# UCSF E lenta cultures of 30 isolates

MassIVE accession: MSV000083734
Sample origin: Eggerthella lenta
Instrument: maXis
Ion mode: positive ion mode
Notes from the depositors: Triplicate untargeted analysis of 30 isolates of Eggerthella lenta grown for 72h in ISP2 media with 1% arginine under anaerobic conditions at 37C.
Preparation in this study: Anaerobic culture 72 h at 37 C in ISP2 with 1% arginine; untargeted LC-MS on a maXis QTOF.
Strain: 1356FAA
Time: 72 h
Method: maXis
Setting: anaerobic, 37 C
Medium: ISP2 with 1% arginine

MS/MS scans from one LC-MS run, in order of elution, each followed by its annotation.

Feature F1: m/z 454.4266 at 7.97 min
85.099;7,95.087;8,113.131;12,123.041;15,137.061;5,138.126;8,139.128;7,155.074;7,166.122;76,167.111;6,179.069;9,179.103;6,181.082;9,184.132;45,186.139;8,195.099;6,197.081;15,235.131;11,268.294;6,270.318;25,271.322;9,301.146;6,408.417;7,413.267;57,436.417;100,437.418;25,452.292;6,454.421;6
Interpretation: Composition C28H56NO3+; not identified further. Estimated probability 0.96.

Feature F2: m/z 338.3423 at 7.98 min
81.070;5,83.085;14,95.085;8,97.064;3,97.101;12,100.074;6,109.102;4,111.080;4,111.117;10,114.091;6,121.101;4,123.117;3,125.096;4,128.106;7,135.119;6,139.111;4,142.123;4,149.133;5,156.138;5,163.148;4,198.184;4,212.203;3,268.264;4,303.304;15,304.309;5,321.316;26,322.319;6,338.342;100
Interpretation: FA 22:1 amide, C22H43NO, [M+H]+ (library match). Double-bond position and branching are not determined.

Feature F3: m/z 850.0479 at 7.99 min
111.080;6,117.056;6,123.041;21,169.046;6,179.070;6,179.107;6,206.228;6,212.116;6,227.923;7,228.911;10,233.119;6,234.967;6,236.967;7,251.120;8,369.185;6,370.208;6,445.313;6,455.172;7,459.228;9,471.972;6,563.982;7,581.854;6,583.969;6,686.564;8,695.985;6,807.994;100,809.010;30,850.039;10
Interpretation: Unassigned.

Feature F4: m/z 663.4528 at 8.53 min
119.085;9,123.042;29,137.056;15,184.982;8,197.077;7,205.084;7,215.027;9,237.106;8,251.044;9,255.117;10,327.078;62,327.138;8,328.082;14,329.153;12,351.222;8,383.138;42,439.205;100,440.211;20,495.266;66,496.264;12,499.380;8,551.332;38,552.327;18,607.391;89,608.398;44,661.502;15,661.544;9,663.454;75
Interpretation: [M+H]+ of C42H63O4P. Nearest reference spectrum Tris(2,4-di-tert-butylphenyl)phosphate, CC(C)(C)c1ccc(OP(=O)(Oc2ccc(C(C)(C)C)cc2C(C)(C)C)Oc2ccc(C(C)(C)C)cc2C(C)(C)C)c(C(C)(C)C)c1; the fit is partial, so an isomer is as likely.

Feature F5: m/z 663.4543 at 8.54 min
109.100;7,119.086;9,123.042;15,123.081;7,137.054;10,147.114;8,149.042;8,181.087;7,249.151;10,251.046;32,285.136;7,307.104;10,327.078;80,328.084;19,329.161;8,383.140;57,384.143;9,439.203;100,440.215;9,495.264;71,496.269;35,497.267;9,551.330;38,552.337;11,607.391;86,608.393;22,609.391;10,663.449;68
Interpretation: Level 3: C42H63O4P | [M+H]+ | Tris(2,4-di-tert-butylphenyl)phosphate or isomer | CC(C)(C)c1ccc(OP(=O)(Oc2ccc(C(C)(C)C)cc2C(C)(C)C)Oc2ccc(C(C)(C)C)cc2C(C)(C)C)c(C(C)(C)C)c1

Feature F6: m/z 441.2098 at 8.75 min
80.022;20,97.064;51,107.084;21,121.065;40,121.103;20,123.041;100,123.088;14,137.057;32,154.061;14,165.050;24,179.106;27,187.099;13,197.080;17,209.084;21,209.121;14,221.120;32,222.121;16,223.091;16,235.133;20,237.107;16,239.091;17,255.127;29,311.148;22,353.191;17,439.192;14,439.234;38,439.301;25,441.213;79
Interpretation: Not annotated.

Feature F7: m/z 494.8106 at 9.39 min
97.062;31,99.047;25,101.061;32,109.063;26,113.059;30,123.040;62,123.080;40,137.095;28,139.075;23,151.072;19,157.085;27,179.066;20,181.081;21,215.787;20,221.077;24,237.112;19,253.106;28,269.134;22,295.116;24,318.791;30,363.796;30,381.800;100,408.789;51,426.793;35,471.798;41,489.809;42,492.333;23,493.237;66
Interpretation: No annotation.

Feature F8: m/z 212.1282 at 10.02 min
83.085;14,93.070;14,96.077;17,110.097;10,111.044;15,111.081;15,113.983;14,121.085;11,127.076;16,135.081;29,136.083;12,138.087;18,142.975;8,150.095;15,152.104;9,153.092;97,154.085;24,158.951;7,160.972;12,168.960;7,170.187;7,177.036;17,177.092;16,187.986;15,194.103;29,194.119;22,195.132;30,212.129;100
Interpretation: Composition C11H18NO3+; not identified further. Estimated probability 0.92.
